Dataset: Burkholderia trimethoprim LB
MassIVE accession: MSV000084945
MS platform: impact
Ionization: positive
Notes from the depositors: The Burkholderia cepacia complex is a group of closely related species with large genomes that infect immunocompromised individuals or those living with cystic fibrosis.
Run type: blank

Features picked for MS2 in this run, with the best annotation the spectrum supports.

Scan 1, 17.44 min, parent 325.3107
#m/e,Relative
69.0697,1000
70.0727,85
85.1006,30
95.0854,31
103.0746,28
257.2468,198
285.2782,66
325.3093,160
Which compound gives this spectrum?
C21H41O2+; most likely C21H40O2 as [M+H]+. No structure assigned. Class: Fatty Acyls. (p = 0.85).
Annotated peaks: 69.0697 = C5H9+; 257.2468 = C16H33O2+ loss of C5H8; 285.2782 = C18H37O2+ loss of C3H4; 325.3093 = precursor
Chance of each structure for C21H40O2 [M+H]+: 3-Methyl-3-butenyl hexadecanoate, C=C(C)CCOC(=O)CCCCCCCCCCCCCCC 23%; 2-methylbut-1-enyl hexadecanoate, CCCCCCCCCCCCCCCC(=O)OC=C(C)CC 4%; other 73%

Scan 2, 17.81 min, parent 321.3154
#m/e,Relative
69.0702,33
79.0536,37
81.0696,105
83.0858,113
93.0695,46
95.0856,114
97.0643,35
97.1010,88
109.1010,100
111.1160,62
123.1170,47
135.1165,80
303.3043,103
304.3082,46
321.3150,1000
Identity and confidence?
The ion is C22H41O+. (p = 0.99).
Annotated peaks: 69.0702 = C5H9+; 79.0536 = C6H7+; 81.0696 = C6H9+; 83.0858 = C6H11+; 93.0695 = C7H9+; 95.0856 = C7H11+; 97.0643 = C6H9O+; 97.1010 = C7H13+; 109.1010 = C8H13+; 111.1160 = C8H15+; 123.1170 = C9H15+; 135.1165 = C10H15+; 303.3043 = C22H39+ loss of H2O; 321.3150 = precursor

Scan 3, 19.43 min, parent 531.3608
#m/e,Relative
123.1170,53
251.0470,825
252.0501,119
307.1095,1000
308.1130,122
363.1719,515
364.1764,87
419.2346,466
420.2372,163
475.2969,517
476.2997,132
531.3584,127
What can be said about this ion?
C32H52O4P+; most likely C32H51O4P as [M+H]+. No structure assigned. Class: Organic phosphoric acids and derivatives. (p = 0.95).
Annotated peaks: 123.1170 = C9H15+; 251.0470 = C12H12O4P+; 307.1095 = C16H20O4P+; 363.1719 = C20H28O4P+; 419.2346 = C24H36O4P+; 475.2969 = C28H44O4P+ loss of C4H8; 531.3584 = precursor
Chance of each structure for C32H51O4P [M+H]+: CCCCOP(=O)(Oc1ccc(C(C)(C)C)cc1C(C)(C)C)Oc1ccc(C(C)(C)C)cc1C(C)(C)C (in silico) 16%; other 84%

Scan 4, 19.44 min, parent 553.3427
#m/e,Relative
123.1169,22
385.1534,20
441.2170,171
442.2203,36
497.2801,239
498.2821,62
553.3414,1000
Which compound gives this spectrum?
C32H51NaO4P+; most likely C32H51O4P as [M+Na]+. No structure assigned. Another ion of the same compound would help confirm this. (p = 0.90).
Annotated peaks: 123.1169 = C9H15+; 385.1534 = C20H27NaO4P+; 441.2170 = C24H35NaO4P+; 497.2801 = C28H43NaO4P+ loss of C4H8; 553.3414 = precursor
